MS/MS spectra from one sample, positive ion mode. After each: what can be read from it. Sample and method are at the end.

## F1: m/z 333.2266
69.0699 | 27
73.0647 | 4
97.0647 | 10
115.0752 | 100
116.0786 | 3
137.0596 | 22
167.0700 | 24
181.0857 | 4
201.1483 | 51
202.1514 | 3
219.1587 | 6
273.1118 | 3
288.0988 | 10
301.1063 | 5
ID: Ion C17H33O6+, likely [M+H]+ of C17H32O6; structure open. (p = 0.99). RT 273 s.
Assigned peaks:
m/z 69.0699 C5H9+
m/z 97.0647 C6H9O+
m/z 115.0752 C6H11O2+
m/z 137.0596 C8H9O2+
m/z 167.0700 C9H11O3+
m/z 181.0857 C10H13O3+
m/z 201.1483 C11H21O3+
m/z 219.1587 C11H23O4+
Structure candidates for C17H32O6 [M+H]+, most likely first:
5-(6-hydroxyhexanoyloxy)pentyl 6-hydroxyhexanoate, O=C(CCCCCO)OCCCCCOC(=O)CCCCCO, p=44%
CC(C)(COC(=O)CCCCCO)COC(=O)CCCCCO, p=18%
2-(6-hydroxyhexanoyloxymethyl)butyl 6-hydroxyhexanoate, CCC(COC(=O)CCCCCO)COC(=O)CCCCCO, p=4%
none of these, p=34%

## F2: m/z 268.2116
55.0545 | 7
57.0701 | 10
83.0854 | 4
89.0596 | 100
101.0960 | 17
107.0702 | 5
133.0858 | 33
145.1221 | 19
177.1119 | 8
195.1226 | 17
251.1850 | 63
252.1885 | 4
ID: Best structure, with high confidence: Tetraethyleneglycol monobutyl ether, CCCCOCCOCCOCCOCCO (C12H26O5, [M+NH4]+). Likely class: Organooxygen compounds. (p = 0.92). RT 221 s.
Assigned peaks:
m/z 55.0545 C4H7+
m/z 57.0701 C4H9+ (*CCCC)
m/z 89.0596 C4H9O2+ (*CCOCCO)
m/z 101.0960 C6H13O+ (*CCOCCCC)
m/z 107.0702 C4H11O3+ (*OCCOCCO)
m/z 133.0858 C6H13O3+ (*CCOCCOCCO)
m/z 145.1221 C8H17O2+ (*CCOCCOCCCC)
m/z 195.1226 C8H19O5+ (*OCCOCCOCCOCCO)
m/z 251.1850 C12H27O5+ (loss of NH3)
Structure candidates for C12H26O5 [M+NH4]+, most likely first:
Tetraethyleneglycol monobutyl ether, CCCCOCCOCCOCCOCCO, p=92%
none of these, p=8%

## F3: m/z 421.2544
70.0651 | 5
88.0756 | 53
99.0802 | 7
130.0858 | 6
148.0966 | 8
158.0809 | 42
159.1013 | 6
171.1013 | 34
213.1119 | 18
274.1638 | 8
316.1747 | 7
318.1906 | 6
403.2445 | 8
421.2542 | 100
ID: Best formula C19H36N2O8 as [M+H]+; not identified further. RT 138 s.
Assigned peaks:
m/z 70.0651 C4H8N+
m/z 88.0756 C4H10NO+
m/z 99.0802 C6H11O+
m/z 130.0858 C6H12NO2+
m/z 148.0966 C6H14NO3+
m/z 158.0809 C7H12NO3+
m/z 159.1013 C8H15O3+
m/z 171.1013 C9H15O3+
m/z 213.1119 C11H17O4+
m/z 274.1638 C13H24NO5+
m/z 316.1747 C15H26NO6+
m/z 318.1906 C15H28NO6+
m/z 403.2445 C19H35N2O7+ (loss of H2O)
m/z 421.2542 C19H37N2O8+ (precursor)

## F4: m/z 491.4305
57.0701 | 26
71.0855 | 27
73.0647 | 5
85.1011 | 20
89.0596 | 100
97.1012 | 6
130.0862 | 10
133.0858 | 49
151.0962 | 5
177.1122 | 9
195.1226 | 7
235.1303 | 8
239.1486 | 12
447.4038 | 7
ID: Ion C28H59O6+, likely [M+H]+ of C28H58O6; structure open. Likely class: Organooxygen compounds. (p = 0.97). RT 567 s.
Assigned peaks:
m/z 57.0701 C4H9+
m/z 71.0855 C5H11+
m/z 73.0647 C4H9O+
m/z 85.1011 C6H13+
m/z 97.1012 C7H13+
m/z 151.0962 C6H15O4+
m/z 195.1226 C8H19O5+
m/z 239.1486 C10H23O6+
m/z 447.4038 C26H55O5+ (loss of C2H4O)
Structure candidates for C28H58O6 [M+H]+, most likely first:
2-[2-[2-[2-(2-octadecoxyethoxy)ethoxy]ethoxy]ethoxy]ethanol, CCCCCCCCCCCCCCCCCCOCCOCCOCCOCCOCCO, p=30%
CCCCCCC(C)CCCCCCCCCCOCCOCCOCCOCCOCCO (in silico), p=3%
none of these, p=67%

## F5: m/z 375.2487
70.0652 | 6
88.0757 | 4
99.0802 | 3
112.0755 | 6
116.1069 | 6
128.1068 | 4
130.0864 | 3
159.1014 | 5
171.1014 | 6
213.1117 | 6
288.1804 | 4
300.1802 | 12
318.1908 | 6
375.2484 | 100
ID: Best formula C18H34N2O6 as [M+H]+; not identified further. RT 173 s.
Assigned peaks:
m/z 70.0652 C4H8N+
m/z 88.0757 C4H10NO+
m/z 99.0802 C6H11O+
m/z 112.0755 C6H10NO+
m/z 116.1069 C6H14NO+
m/z 128.1068 C7H14NO+
m/z 130.0864 C6H12NO2+
m/z 159.1014 C8H15O3+
m/z 171.1014 C9H15O3+
m/z 213.1117 C11H17O4+
m/z 288.1804 C14H26NO5+ (loss of C4H9NO)
m/z 300.1802 C15H26NO5+ (loss of C3H9NO)
m/z 318.1908 C15H28NO6+ (loss of C3H7N)
m/z 375.2484 C18H35N2O6+ (precursor)

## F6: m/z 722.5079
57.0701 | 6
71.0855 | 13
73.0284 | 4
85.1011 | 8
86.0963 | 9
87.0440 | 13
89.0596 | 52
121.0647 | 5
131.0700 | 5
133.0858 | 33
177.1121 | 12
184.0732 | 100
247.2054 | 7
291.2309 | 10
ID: Precursor ion composition C41H73NO7P+; no structure assigned. RT 423 s.
Assigned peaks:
m/z 57.0701 C4H9+
m/z 71.0855 C5H11+
m/z 85.1011 C6H13+
m/z 86.0963 C5H12N+
m/z 87.0440 C4H7O2+
m/z 121.0647 C8H9O+
m/z 131.0700 C6H11O3+
m/z 184.0732 C5H15NO4P+
m/z 247.2054 C17H27O+
m/z 291.2309 C19H31O2+

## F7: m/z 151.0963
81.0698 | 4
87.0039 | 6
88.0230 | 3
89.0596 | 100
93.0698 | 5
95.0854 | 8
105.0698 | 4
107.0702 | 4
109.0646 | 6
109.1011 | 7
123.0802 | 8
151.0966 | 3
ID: The ion is C6H15O4+. May be an in-source fragment. (p = 1.00). RT 209 s.
Assigned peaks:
m/z 89.0596 C4H9O2+ (loss of C2H6O2)
m/z 107.0702 C4H11O3+ (loss of C2H4O)
m/z 151.0966 C6H15O4+ (precursor)

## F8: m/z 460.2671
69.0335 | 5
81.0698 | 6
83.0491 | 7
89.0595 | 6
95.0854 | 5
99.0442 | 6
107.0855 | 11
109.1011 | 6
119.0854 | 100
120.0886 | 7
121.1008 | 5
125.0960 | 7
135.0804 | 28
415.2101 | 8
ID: Best ion formula, uncertain: C25H35N5NaO2+. (p = 0.82). RT 347 s.
Assigned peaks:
m/z 69.0335 C4H5O+
m/z 81.0698 C6H9+
m/z 83.0491 C5H7O+
m/z 95.0854 C7H11+
m/z 99.0442 C5H7O2+
m/z 107.0855 C8H11+
m/z 109.1011 C8H13+
m/z 119.0854 C9H11+
m/z 121.1008 C9H13+
m/z 125.0960 C8H13O+
m/z 135.0804 C9H11O+
m/z 415.2101 C23H28N4NaO2+ (loss of C2H7N)

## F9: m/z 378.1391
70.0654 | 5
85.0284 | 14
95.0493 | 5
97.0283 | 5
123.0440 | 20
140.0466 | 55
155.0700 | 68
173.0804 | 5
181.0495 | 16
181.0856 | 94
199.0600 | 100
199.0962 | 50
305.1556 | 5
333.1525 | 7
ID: The ion is C15H24NO10+. Likely class: Tannins. (p = 1.00). RT 41 s.
Assigned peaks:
m/z 85.0284 C4H5O2+
m/z 95.0493 C6H7O+
m/z 97.0283 C5H5O2+
m/z 123.0440 C7H7O2+
m/z 140.0466 C7H8O3+•
m/z 155.0700 C8H11O3+
m/z 173.0804 C8H13O4+
m/z 181.0495 C9H9O4+
m/z 181.0856 C10H13O3+
m/z 199.0600 C9H11O5+
m/z 199.0962 C10H15O4+

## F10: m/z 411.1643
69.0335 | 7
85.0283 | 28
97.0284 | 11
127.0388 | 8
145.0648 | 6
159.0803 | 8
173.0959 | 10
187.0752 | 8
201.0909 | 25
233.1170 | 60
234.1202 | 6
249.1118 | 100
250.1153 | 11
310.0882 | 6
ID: The ion is C20H27O9+. (p = 0.95). RT 183 s.
Assigned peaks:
m/z 69.0335 C4H5O+
m/z 85.0283 C4H5O2+
m/z 97.0284 C5H5O2+
m/z 127.0388 C6H7O3+
m/z 145.0648 C10H9O+
m/z 159.0803 C11H11O+
m/z 173.0959 C12H13O+
m/z 187.0752 C12H11O2+
m/z 201.0909 C13H13O2+
m/z 233.1170 C14H17O3+
m/z 249.1118 C14H17O4+

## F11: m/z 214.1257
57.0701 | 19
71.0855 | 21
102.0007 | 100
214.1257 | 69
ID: Best structure, with high confidence: Octhilinone, CCCCCCCCn1sccc1=O (C11H19NOS, [M+H]+). (p = 0.97). RT 330 s.
Assigned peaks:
m/z 57.0701 C4H9+ (*CCCC)
m/z 71.0855 C5H11+ (*CCCCC)
m/z 102.0007 C3H4NOS+
m/z 214.1257 C11H20NOS+ (precursor)
Structure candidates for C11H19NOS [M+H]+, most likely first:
Octhilinone, CCCCCCCCn1sccc1=O, p=97%
none of these, p=3%

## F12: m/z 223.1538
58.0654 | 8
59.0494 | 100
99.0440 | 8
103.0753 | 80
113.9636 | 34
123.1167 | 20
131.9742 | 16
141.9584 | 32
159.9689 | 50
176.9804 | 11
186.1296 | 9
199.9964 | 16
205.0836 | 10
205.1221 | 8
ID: Ion C10H23O5+, likely [M+H]+ of C10H22O5; structure open. (p = 0.99). RT 150 s.
Assigned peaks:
m/z 59.0494 C3H7O+
m/z 99.0440 C5H7O2+
m/z 103.0753 C5H11O2+
m/z 123.1167 C9H15+
Structure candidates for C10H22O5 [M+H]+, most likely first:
Tetraglyme, COCCOCCOCCOCCOC, p=14%
none of these, p=86%

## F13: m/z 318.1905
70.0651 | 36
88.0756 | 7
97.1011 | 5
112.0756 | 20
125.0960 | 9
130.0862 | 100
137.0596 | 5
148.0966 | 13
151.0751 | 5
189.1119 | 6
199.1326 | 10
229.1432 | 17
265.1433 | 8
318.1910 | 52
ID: Ion C15H28NO6+, likely [M+H]+ of C15H27NO6; structure open. (p = 0.93). RT 184 s.
Assigned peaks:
m/z 70.0651 C4H8N+
m/z 88.0756 C4H10NO+
m/z 97.1011 C7H13+
m/z 112.0756 C6H10NO+
m/z 125.0960 C8H13O+
m/z 130.0862 C6H12NO2+
m/z 137.0596 C8H9O2+
m/z 148.0966 C6H14NO3+
m/z 151.0751 C9H11O2+
m/z 189.1119 C9H17O4+
m/z 199.1326 C11H19O3+
m/z 229.1432 C12H21O4+ (loss of C3H7NO2)
m/z 265.1433 C15H21O4+ (loss of 2 H2O + NH3)
m/z 318.1910 C15H28NO6+ (precursor)

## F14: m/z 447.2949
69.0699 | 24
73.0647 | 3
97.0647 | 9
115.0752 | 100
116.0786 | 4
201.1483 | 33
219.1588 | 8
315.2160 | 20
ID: C23H43O8+ fits the precursor and fragments; [M+H]+ of C23H42O8. Structure not assigned. RT 321 s.
Assigned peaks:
m/z 69.0699 C5H9+
m/z 97.0647 C6H9O+
m/z 115.0752 C6H11O2+
m/z 201.1483 C11H21O3+
m/z 219.1588 C11H23O4+
m/z 315.2160 C17H31O5+

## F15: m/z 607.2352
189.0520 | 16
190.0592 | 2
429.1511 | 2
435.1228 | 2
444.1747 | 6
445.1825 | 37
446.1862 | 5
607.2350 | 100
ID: Ion C28H40NaO13+, likely [M+Na]+ of C28H40O13; structure open. Likely class: Lignan glycosides. (p = 0.96). RT 185 s.
Assigned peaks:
m/z 189.0520 C9H10NaO3+
m/z 429.1511 C21H26NaO8+
m/z 444.1747 C22H29NaO8+•
m/z 445.1825 C22H30NaO8+
m/z 607.2350 C28H40NaO13+ (precursor)
Structure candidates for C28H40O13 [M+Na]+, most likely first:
COc1cc(CC(CO)C(CO)Cc2cc(OC)c(OC3OC(CO)C(O)C(O)C3O)c(OC)c2)cc(OC)c1O, p=45%
COCC(Cc1cc(OC)c(O)c(OC)c1)C(COC1OC(CO)C(O)C(O)C1O)Cc1cc(O)c(O)c(OC)c1, p=4%
COc1cc(CC(CO)C(COC2OC(CO)C(O)C(O)C2O)Cc2cc(OC)c(O)c(OC)c2)cc(OC)c1O, p=3%
none of these, p=48%

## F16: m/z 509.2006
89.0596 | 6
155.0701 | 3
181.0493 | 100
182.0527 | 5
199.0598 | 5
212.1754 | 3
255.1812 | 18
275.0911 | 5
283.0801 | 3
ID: Ion C25H33O11+, likely [M+H]+ of C25H32O11; structure open. (p = 0.96). RT 221 s.
Assigned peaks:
m/z 89.0596 C4H9O2+
m/z 181.0493 C9H9O4+
m/z 199.0598 C9H11O5+
m/z 275.0911 C15H15O5+
Structure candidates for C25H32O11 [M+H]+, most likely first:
COc1cc(C(=O)OCC2OC(Oc3cc(C)c(O)cc3C(C)C)C(O)C(O)C2O)cc(OC)c1O (in silico), p=12%
none of these, p=88%

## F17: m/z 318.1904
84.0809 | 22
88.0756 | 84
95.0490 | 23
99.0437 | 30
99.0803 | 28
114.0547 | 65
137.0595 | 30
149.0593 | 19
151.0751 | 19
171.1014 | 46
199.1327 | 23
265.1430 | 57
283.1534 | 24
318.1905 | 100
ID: Best ion formula, uncertain: C15H28NO6+. (p = 0.90). RT 157 s.
Assigned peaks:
m/z 84.0809 C5H10N+
m/z 88.0756 C4H10NO+
m/z 95.0490 C6H7O+
m/z 99.0437 C5H7O2+
m/z 99.0803 C6H11O+
m/z 114.0547 C5H8NO2+
m/z 137.0595 C8H9O2+
m/z 149.0593 C9H9O2+
m/z 151.0751 C9H11O2+
m/z 171.1014 C9H15O3+
m/z 199.1327 C11H19O3+
m/z 265.1430 C15H21O4+ (loss of 2 H2O + NH3)
m/z 283.1534 C15H23O5+ (loss of H2O + NH3)
m/z 318.1905 C15H28NO6+ (precursor)

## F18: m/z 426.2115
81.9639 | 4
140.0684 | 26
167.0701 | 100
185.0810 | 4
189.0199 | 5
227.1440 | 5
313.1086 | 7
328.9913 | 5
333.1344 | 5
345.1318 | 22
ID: Ion C21H32NO8+, likely [M+NH4]+ of C21H28O8; structure open. (p = 0.94). RT 133 s.
Assigned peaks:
m/z 167.0701 C9H11O3+
m/z 185.0810 C9H13O4+
m/z 345.1318 C19H21O6+ (loss of C2H11NO2)
Structure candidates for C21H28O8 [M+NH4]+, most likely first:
CCOC(c1cc(OC)c(O)c(OC)c1)C(CO)c1cc(OC)c(O)c(OC)c1, p=15%
none of these, p=85%

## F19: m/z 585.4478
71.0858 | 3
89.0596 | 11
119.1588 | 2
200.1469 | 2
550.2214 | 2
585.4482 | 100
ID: Ion C35H62NaO5+, likely [M+Na]+ of C35H62O5; structure open. This ion alone may not settle the call. (p = 0.90). RT 657 s.
Assigned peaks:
m/z 71.0858 C5H11+
m/z 585.4482 C35H62NaO5+ (precursor)

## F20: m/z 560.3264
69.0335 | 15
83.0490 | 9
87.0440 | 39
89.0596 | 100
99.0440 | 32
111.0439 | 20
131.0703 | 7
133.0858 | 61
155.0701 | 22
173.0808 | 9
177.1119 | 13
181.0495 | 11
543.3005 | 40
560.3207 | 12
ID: Ion C24H50NO13+, likely [M+NH4]+ of C24H46O13; structure open. (p = 0.97). RT 186 s.
Assigned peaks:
m/z 69.0335 C4H5O+
m/z 83.0490 C5H7O+
m/z 87.0440 C4H7O2+
m/z 89.0596 C4H9O2+
m/z 99.0440 C5H7O2+
m/z 111.0439 C6H7O2+
m/z 131.0703 C6H11O3+
m/z 133.0858 C6H13O3+
m/z 155.0701 C8H11O3+
m/z 173.0808 C8H13O4+
m/z 177.1119 C8H17O4+
m/z 181.0495 C9H9O4+
m/z 543.3005 C24H47O13+ (loss of NH3)
m/z 560.3207 C24H50NO13+ (precursor)

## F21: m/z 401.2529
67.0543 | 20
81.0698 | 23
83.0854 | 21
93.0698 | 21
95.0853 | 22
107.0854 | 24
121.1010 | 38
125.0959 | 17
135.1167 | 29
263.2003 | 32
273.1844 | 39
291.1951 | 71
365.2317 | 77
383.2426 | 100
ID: Ion C21H37O7+, likely [M+H]+ of C21H36O7; structure open. (p = 0.87). RT 300 s.
Assigned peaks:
m/z 67.0543 C5H7+
m/z 81.0698 C6H9+
m/z 83.0854 C6H11+
m/z 93.0698 C7H9+
m/z 95.0853 C7H11+
m/z 107.0854 C8H11+
m/z 121.1010 C9H13+
m/z 125.0959 C8H13O+
m/z 135.1167 C10H15+
m/z 263.2003 C17H27O2+
m/z 273.1844 C18H25O2+
m/z 291.1951 C18H27O3+
m/z 365.2317 C21H33O5+ (loss of 2 H2O)
m/z 383.2426 C21H35O6+ (loss of H2O)

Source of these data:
Source given for the study: built environment
Instrument: Q Exactive
Study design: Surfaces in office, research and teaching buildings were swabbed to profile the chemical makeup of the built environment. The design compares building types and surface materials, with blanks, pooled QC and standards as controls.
Run details: material: wood surface swab; surface location: couch_Rarmrest; extract: 50% ethanol; method: C18 positive ESI Q Exactive Plus; setting: office building
Study: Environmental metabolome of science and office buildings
